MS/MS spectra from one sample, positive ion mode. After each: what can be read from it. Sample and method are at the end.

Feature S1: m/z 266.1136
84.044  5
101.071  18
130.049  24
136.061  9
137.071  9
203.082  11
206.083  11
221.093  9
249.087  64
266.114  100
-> Likely formula C12H15N3O4 ([M+H]+, ion C12H16N3O4+). Class: Carboxylic acids and derivatives. Retention time: 50 s.
Peak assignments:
  m/z 84.044 C4H6NO+
  m/z 101.071 C4H9N2O+
  m/z 130.049 C5H8NO3+
  m/z 136.061 C4H10NO4+
  m/z 137.071 C7H9N2O+
  m/z 203.082 C11H11N2O2+ (loss of CH5NO2)
  m/z 221.093 C11H13N2O3+ (loss of CH3NO)
  m/z 249.087 C12H13N2O4+ (loss of NH3)
  m/z 266.114 C12H16N3O4+ (precursor)

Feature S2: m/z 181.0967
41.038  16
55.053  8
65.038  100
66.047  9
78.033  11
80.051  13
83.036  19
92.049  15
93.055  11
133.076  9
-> Ion formula C9H13N2O2+; adduct and structure open. Retention time: 42 s.
Peak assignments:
  m/z 41.038 C3H5+
  m/z 55.053 C4H7+
  m/z 65.038 C5H5+
  m/z 78.033 C5H4N+
  m/z 92.049 C6H6N+ (loss of C3H7NO2)
  m/z 133.076 C8H9N2+ (loss of CH4O2)

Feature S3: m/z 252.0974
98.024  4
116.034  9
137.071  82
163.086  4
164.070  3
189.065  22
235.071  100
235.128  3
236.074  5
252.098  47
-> Likely formula C11H13N3O4 ([M+H]+, ion C11H14N3O4+). Class: Carboxylic acids and derivatives. Retention time: 44 s.
Peak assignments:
  m/z 116.034 C4H6NO3+
  m/z 137.071 C7H9N2O+
  m/z 163.086 C9H11N2O+ (loss of C2H3NO3)
  m/z 189.065 C10H9N2O2+ (loss of CH5NO2)
  m/z 235.071 C11H11N2O4+ (loss of NH3)
  m/z 252.098 C11H14N3O4+ (precursor)

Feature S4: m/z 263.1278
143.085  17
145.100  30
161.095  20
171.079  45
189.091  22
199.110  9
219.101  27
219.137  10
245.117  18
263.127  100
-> Ion formula C15H19O4+; adduct and structure open. Retention time: 53 s.
Peak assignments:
  m/z 143.085 C11H11+
  m/z 145.100 C11H13+
  m/z 161.095 C11H13O+
  m/z 171.079 C12H11O+ (loss of C3H8O3)
  m/z 189.091 C12H13O2+ (loss of C3H6O2)
  m/z 199.110 C14H15O+ (loss of CH2O2 + H2O)
  m/z 219.101 C13H15O3+ (loss of C2H4O)
  m/z 219.137 C14H19O2+ (loss of CO2)
  m/z 245.117 C15H17O3+ (loss of H2O)
  m/z 263.127 C15H19O4+ (precursor)

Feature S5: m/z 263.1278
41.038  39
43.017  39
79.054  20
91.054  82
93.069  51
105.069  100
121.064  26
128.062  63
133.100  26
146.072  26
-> Likely formula C15H18O4 ([M+H]+, ion C15H19O4+). Retention time: 51 s.
Peak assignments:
  m/z 41.038 C3H5+
  m/z 43.017 C2H3O+
  m/z 79.054 C6H7+
  m/z 91.054 C7H7+
  m/z 93.069 C7H9+
  m/z 105.069 C8H9+
  m/z 121.064 C8H9O+
  m/z 128.062 C10H8+•
  m/z 133.100 C10H13+
  m/z 146.072 C10H10O+•

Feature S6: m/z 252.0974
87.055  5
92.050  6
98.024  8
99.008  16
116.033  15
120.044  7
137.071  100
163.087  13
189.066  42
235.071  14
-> Likely formula C11H13N3O4 ([M+H]+, ion C11H14N3O4+). Class: Carboxylic acids and derivatives. Retention time: 44 s.
Peak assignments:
  m/z 87.055 C3H7N2O+
  m/z 92.050 C6H6N+
  m/z 98.024 C4H4NO2+
  m/z 99.008 C4H3O3+
  m/z 116.033 C4H6NO3+
  m/z 120.044 C7H6NO+
  m/z 137.071 C7H9N2O+
  m/z 163.087 C9H11N2O+ (loss of C2H3NO3)
  m/z 189.066 C10H9N2O2+ (loss of CH5NO2)
  m/z 235.071 C11H11N2O4+ (loss of NH3)

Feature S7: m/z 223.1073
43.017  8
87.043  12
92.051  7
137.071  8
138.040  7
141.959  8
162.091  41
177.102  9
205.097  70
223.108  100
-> Ion formula C11H15N2O3+; adduct and structure open. Retention time: 44 s.
Peak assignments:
  m/z 43.017 C2H3O+
  m/z 87.043 C4H7O2+
  m/z 137.071 C7H9N2O+ (loss of C4H6O2)
  m/z 162.091 C10H12NO+ (loss of CH3NO2)
  m/z 177.102 C10H13N2O+ (loss of CH2O2)
  m/z 205.097 C11H13N2O2+ (loss of H2O)
  m/z 223.108 C11H15N2O3+ (precursor)

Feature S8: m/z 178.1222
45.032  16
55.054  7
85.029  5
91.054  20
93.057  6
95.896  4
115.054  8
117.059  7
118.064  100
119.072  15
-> Ion formula C11H16NO+; adduct and structure open. Retention time: 38 s.
Peak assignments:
  m/z 45.032 C2H5O+
  m/z 55.054 C4H7+
  m/z 91.054 C7H7+ (loss of C4H9NO)
  m/z 115.054 C9H7+ (loss of C2H9NO)
  m/z 118.064 C8H8N+ (loss of C3H8O)
  m/z 119.072 C8H9N+•

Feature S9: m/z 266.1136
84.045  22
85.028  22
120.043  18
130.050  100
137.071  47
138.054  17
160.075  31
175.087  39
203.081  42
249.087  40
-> Likely formula C12H15N3O4 ([M+H]+, ion C12H16N3O4+). Retention time: 52 s.
Peak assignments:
  m/z 84.045 C4H6NO+
  m/z 85.028 C4H5O2+
  m/z 120.043 C7H6NO+
  m/z 130.050 C5H8NO3+
  m/z 137.071 C7H9N2O+
  m/z 138.054 C7H8NO2+
  m/z 160.075 C10H10NO+
  m/z 175.087 C10H11N2O+ (loss of C2H5NO3)
  m/z 203.081 C11H11N2O2+ (loss of CH5NO2)
  m/z 249.087 C12H13N2O4+ (loss of NH3)

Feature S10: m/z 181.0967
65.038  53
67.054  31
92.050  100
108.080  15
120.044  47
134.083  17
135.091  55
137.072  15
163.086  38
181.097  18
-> Ion formula C9H13N2O2+; adduct and structure open. Retention time: 40 s.
Peak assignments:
  m/z 65.038 C5H5+
  m/z 67.054 C5H7+
  m/z 92.050 C6H6N+ (loss of C3H7NO2)
  m/z 108.080 C7H10N+ (loss of C2H3NO2)
  m/z 120.044 C7H6NO+ (loss of C2H7NO)
  m/z 134.083 C8H10N2+•
  m/z 135.091 C8H11N2+ (loss of CH2O2)
  m/z 137.072 C7H9N2O+ (loss of C2H4O)
  m/z 163.086 C9H11N2O+ (loss of H2O)
  m/z 181.097 C9H13N2O2+ (precursor)

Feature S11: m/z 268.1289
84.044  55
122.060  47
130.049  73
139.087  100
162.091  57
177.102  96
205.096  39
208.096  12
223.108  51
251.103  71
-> Likely formula C12H17N3O4 ([M+H]+, ion C12H18N3O4+). Retention time: 42 s.
Peak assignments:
  m/z 84.044 C4H6NO+
  m/z 122.060 C7H8NO+
  m/z 130.049 C5H8NO3+
  m/z 139.087 C7H11N2O+
  m/z 162.091 C10H12NO+
  m/z 177.102 C10H13N2O+ (loss of C2H5NO3)
  m/z 205.096 C11H13N2O2+ (loss of CH5NO2)
  m/z 208.096 C11H14NO3+ (loss of CH4N2O)
  m/z 223.108 C11H15N2O3+ (loss of CH3NO)
  m/z 251.103 C12H15N2O4+ (loss of NH3)

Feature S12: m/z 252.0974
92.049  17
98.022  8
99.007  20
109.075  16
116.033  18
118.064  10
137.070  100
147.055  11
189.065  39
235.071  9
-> Likely formula C11H13N3O4 ([M+H]+, ion C11H14N3O4+). Class: Carboxylic acids and derivatives. Retention time: 48 s.
Peak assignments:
  m/z 92.049 C6H6N+
  m/z 99.007 C4H3O3+
  m/z 109.075 C6H9N2+
  m/z 116.033 C4H6NO3+
  m/z 118.064 C8H8N+
  m/z 137.070 C7H9N2O+
  m/z 147.055 C8H7N2O+
  m/z 189.065 C10H9N2O2+ (loss of CH5NO2)
  m/z 235.071 C11H11N2O4+ (loss of NH3)

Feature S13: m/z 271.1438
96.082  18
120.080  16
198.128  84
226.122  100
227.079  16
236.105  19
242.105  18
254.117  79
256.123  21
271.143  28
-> Likely formula C16H18N2O2 ([M+H]+, ion C16H19N2O2+). Retention time: 57 s.
Peak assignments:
  m/z 96.082 C6H10N+
  m/z 120.080 C8H10N+
  m/z 198.128 C14H16N+ (loss of C2H3NO2)
  m/z 226.122 C15H16NO+ (loss of CH3NO)
  m/z 236.105 C16H14NO+ (loss of H2O + NH3)
  m/z 242.105 C14H14N2O2+•
  m/z 254.117 C16H16NO2+ (loss of NH3)
  m/z 271.143 C16H19N2O2+ (precursor)

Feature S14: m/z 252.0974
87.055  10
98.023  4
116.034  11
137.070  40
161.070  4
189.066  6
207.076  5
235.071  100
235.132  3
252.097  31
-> Likely formula C11H13N3O4 ([M+H]+, ion C11H14N3O4+). Class: Carboxylic acids and derivatives. Retention time: 46 s.
Peak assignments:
  m/z 87.055 C3H7N2O+
  m/z 116.034 C4H6NO3+
  m/z 137.070 C7H9N2O+
  m/z 189.066 C10H9N2O2+ (loss of CH5NO2)
  m/z 207.076 C10H11N2O3+ (loss of CH3NO)
  m/z 235.071 C11H11N2O4+ (loss of NH3)
  m/z 252.097 C11H14N3O4+ (precursor)

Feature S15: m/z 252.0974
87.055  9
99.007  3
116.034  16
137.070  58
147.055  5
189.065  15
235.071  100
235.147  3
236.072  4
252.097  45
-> Likely formula C11H13N3O4 ([M+H]+, ion C11H14N3O4+). Class: Carboxylic acids and derivatives. Retention time: 48 s.
Peak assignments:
  m/z 87.055 C3H7N2O+
  m/z 116.034 C4H6NO3+
  m/z 137.070 C7H9N2O+
  m/z 147.055 C8H7N2O+
  m/z 189.065 C10H9N2O2+ (loss of CH5NO2)
  m/z 235.071 C11H11N2O4+ (loss of NH3)
  m/z 252.097 C11H14N3O4+ (precursor)

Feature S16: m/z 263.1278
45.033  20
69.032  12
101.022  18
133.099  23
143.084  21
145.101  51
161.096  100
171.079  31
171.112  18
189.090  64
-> Ion formula C15H19O4+; adduct and structure open. Retention time: 49 s.
Peak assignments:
  m/z 45.033 C2H5O+
  m/z 69.032 C4H5O+
  m/z 101.022 C4H5O3+
  m/z 143.084 C11H11+
  m/z 145.101 C11H13+
  m/z 161.096 C11H13O+
  m/z 171.079 C12H11O+ (loss of C3H8O3)
  m/z 189.090 C12H13O2+ (loss of C3H6O2)

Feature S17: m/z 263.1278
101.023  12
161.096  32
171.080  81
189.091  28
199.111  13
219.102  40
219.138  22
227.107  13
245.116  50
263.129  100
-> Ion formula C15H19O4+; adduct and structure open. Retention time: 51 s.
Peak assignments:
  m/z 101.023 C4H5O3+
  m/z 161.096 C11H13O+
  m/z 171.080 C12H11O+ (loss of C3H8O3)
  m/z 189.091 C12H13O2+ (loss of C3H6O2)
  m/z 199.111 C14H15O+ (loss of CH2O2 + H2O)
  m/z 219.102 C13H15O3+ (loss of C2H4O)
  m/z 219.138 C14H19O2+ (loss of CO2)
  m/z 227.107 C15H15O2+ (loss of 2 H2O)
  m/z 245.116 C15H17O3+ (loss of H2O)
  m/z 263.129 C15H19O4+ (precursor)

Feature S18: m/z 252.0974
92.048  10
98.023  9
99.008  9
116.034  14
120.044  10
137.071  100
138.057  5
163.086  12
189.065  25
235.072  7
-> Likely formula C11H13N3O4 ([M+H]+, ion C11H14N3O4+). Class: Carboxylic acids and derivatives. Retention time: 42 s.
Peak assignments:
  m/z 92.048 C6H6N+
  m/z 98.023 C4H4NO2+
  m/z 99.008 C4H3O3+
  m/z 116.034 C4H6NO3+
  m/z 120.044 C7H6NO+
  m/z 137.071 C7H9N2O+
  m/z 163.086 C9H11N2O+ (loss of C2H3NO3)
  m/z 189.065 C10H9N2O2+ (loss of CH5NO2)
  m/z 235.072 C11H11N2O4+ (loss of NH3)

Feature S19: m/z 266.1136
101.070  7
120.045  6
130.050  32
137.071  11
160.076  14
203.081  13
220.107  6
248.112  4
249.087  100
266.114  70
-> Likely formula C12H15N3O4 ([M+H]+, ion C12H16N3O4+). Class: Carboxylic acids and derivatives. Retention time: 52 s.
Peak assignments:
  m/z 101.070 C4H9N2O+
  m/z 120.045 C7H6NO+
  m/z 130.050 C5H8NO3+
  m/z 137.071 C7H9N2O+
  m/z 160.076 C10H10NO+
  m/z 203.081 C11H11N2O2+ (loss of CH5NO2)
  m/z 220.107 C11H14N3O2+ (loss of CH2O2)
  m/z 249.087 C12H13N2O4+ (loss of NH3)
  m/z 266.114 C12H16N3O4+ (precursor)

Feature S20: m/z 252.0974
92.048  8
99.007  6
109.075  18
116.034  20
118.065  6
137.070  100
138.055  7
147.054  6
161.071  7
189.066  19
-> Likely formula C11H13N3O4 ([M+H]+, ion C11H14N3O4+). Class: Carboxylic acids and derivatives. Retention time: 46 s.
Peak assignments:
  m/z 92.048 C6H6N+
  m/z 99.007 C4H3O3+
  m/z 109.075 C6H9N2+
  m/z 116.034 C4H6NO3+
  m/z 118.065 C8H8N+
  m/z 137.070 C7H9N2O+
  m/z 138.055 C7H8NO2+
  m/z 147.054 C8H7N2O+
  m/z 161.071 C9H9N2O+ (loss of C2H5NO3)
  m/z 189.066 C10H9N2O2+ (loss of CH5NO2)

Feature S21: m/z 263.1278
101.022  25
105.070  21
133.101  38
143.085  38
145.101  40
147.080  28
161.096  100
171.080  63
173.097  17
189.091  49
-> Ion formula C15H19O4+; adduct and structure open. Retention time: 51 s.
Peak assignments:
  m/z 101.022 C4H5O3+
  m/z 105.070 C8H9+
  m/z 133.101 C10H13+
  m/z 143.085 C11H11+
  m/z 145.101 C11H13+
  m/z 147.080 C10H11O+
  m/z 161.096 C11H13O+
  m/z 171.080 C12H11O+ (loss of C3H8O3)
  m/z 173.097 C12H13O+ (loss of C3H6O3)
  m/z 189.091 C12H13O2+ (loss of C3H6O2)

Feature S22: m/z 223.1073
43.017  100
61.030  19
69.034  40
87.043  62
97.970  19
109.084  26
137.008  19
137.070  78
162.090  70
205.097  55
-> Ion formula C11H15N2O3+; adduct and structure open. Retention time: 44 s.
Peak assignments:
  m/z 43.017 C2H3O+
  m/z 69.034 C4H5O+
  m/z 87.043 C4H7O2+
  m/z 137.070 C7H9N2O+ (loss of C4H6O2)
  m/z 162.090 C10H12NO+ (loss of CH3NO2)
  m/z 205.097 C11H13N2O2+ (loss of H2O)

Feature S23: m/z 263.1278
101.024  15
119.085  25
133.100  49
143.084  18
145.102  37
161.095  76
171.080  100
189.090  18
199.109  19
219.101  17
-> Ion formula C15H19O4+; adduct and structure open. Retention time: 53 s.
Peak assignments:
  m/z 101.024 C4H5O3+
  m/z 119.085 C9H11+
  m/z 133.100 C10H13+
  m/z 143.084 C11H11+
  m/z 145.102 C11H13+
  m/z 161.095 C11H13O+
  m/z 171.080 C12H11O+ (loss of C3H8O3)
  m/z 189.090 C12H13O2+ (loss of C3H6O2)
  m/z 219.101 C13H15O3+ (loss of C2H4O)

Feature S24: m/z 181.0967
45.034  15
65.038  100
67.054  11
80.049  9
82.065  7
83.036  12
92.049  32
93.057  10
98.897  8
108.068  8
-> Ion formula C9H13N2O2+; adduct and structure open. Retention time: 40 s.
Peak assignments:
  m/z 45.034 C2H5O+
  m/z 65.038 C5H5+
  m/z 67.054 C5H7+
  m/z 80.049 C5H6N+
  m/z 82.065 C5H8N+ (loss of C4H5NO2)
  m/z 92.049 C6H6N+ (loss of C3H7NO2)

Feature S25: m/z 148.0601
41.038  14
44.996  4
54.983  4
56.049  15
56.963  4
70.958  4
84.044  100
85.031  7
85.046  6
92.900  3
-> [M+H]+ of C5H9NO4: glutamic acid, NC(CCC(=O)O)C(=O)O. Class: Carboxylic acids and derivatives. Retention time: 46 s.
Peak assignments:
  m/z 41.038 C3H5+
  m/z 44.996 CHO2+
  m/z 56.049 C3H6N+ (loss of C2H4O4)
  m/z 84.044 C4H6NO+ (loss of CH2O2 + H2O)
Possible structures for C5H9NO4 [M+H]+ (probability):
  glutamic acid, NC(CCC(=O)O)C(=O)O 0.91
  none of these 0.09

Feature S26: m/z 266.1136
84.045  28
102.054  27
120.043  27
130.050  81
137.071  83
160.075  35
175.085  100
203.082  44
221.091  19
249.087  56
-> Likely formula C12H15N3O4 ([M+H]+, ion C12H16N3O4+). Class: Carboxylic acids and derivatives. Retention time: 43 s.
Peak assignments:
  m/z 84.045 C4H6NO+
  m/z 102.054 C4H8NO2+
  m/z 120.043 C7H6NO+
  m/z 130.050 C5H8NO3+
  m/z 137.071 C7H9N2O+
  m/z 160.075 C10H10NO+
  m/z 175.085 C10H11N2O+ (loss of C2H5NO3)
  m/z 203.082 C11H11N2O2+ (loss of CH5NO2)
  m/z 221.091 C11H13N2O3+ (loss of CH3NO)
  m/z 249.087 C12H13N2O4+ (loss of NH3)

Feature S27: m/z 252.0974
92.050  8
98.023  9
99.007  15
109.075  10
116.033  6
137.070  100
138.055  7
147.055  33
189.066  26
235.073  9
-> Likely formula C11H13N3O4 ([M+H]+, ion C11H14N3O4+). Retention time: 51 s.
Peak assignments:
  m/z 92.050 C6H6N+
  m/z 98.023 C4H4NO2+
  m/z 99.007 C4H3O3+
  m/z 109.075 C6H9N2+
  m/z 116.033 C4H6NO3+
  m/z 137.070 C7H9N2O+
  m/z 138.055 C7H8NO2+
  m/z 147.055 C8H7N2O+
  m/z 189.066 C10H9N2O2+ (loss of CH5NO2)

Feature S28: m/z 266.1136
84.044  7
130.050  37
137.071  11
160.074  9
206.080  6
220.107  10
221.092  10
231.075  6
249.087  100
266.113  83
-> Likely formula C12H15N3O4 ([M+H]+, ion C12H16N3O4+). Class: Carboxylic acids and derivatives. Retention time: 43 s.
Peak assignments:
  m/z 84.044 C4H6NO+
  m/z 130.050 C5H8NO3+
  m/z 137.071 C7H9N2O+
  m/z 160.074 C10H10NO+
  m/z 206.080 C11H12NO3+ (loss of CH4N2O)
  m/z 220.107 C11H14N3O2+ (loss of CH2O2)
  m/z 221.092 C11H13N2O3+ (loss of CH3NO)
  m/z 231.075 C12H11N2O3+ (loss of H2O + NH3)
  m/z 249.087 C12H13N2O4+ (loss of NH3)
  m/z 266.113 C12H16N3O4+ (precursor)

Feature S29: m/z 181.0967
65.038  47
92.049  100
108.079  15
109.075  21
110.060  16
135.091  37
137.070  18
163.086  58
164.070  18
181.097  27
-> Ion formula C9H13N2O2+; adduct and structure open. Retention time: 42 s.
Peak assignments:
  m/z 65.038 C5H5+
  m/z 92.049 C6H6N+ (loss of C3H7NO2)
  m/z 109.075 C6H9N2+ (loss of C3H4O2)
  m/z 110.060 C6H8NO+ (loss of C3H5NO)
  m/z 135.091 C8H11N2+ (loss of CH2O2)
  m/z 137.070 C7H9N2O+ (loss of C2H4O)
  m/z 163.086 C9H11N2O+ (loss of H2O)
  m/z 164.070 C9H10NO2+ (loss of NH3)
  m/z 181.097 C9H13N2O2+ (precursor)

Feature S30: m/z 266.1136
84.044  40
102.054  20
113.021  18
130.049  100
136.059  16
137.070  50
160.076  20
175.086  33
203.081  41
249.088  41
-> Likely formula C12H15N3O4 ([M+H]+, ion C12H16N3O4+). Retention time: 54 s.
Peak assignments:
  m/z 84.044 C4H6NO+
  m/z 102.054 C4H8NO2+
  m/z 113.021 C3H3N3O2+•
  m/z 130.049 C5H8NO3+
  m/z 137.070 C7H9N2O+
  m/z 160.076 C10H10NO+
  m/z 175.086 C10H11N2O+ (loss of C2H5NO3)
  m/z 203.081 C11H11N2O2+ (loss of CH5NO2)
  m/z 249.088 C12H13N2O4+ (loss of NH3)
Possible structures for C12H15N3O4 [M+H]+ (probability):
  Agaritinal, NC(CCC(=O)NNc1ccc(C=O)cc1)C(=O)O 0.13
  NC(=O)c1ccc(NC(=O)CCC(N)C(=O)O)cc1 (in silico) 0.05
  NC(=O)c1cccc(NC(=O)CCC(N)C(=O)O)c1 (in silico) 0.05
  none of these 0.77

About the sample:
Species: Thapsia garganica
Preparation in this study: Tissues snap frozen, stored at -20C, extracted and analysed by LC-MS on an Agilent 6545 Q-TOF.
Study: Thapsia Chemical Defense
Keywords: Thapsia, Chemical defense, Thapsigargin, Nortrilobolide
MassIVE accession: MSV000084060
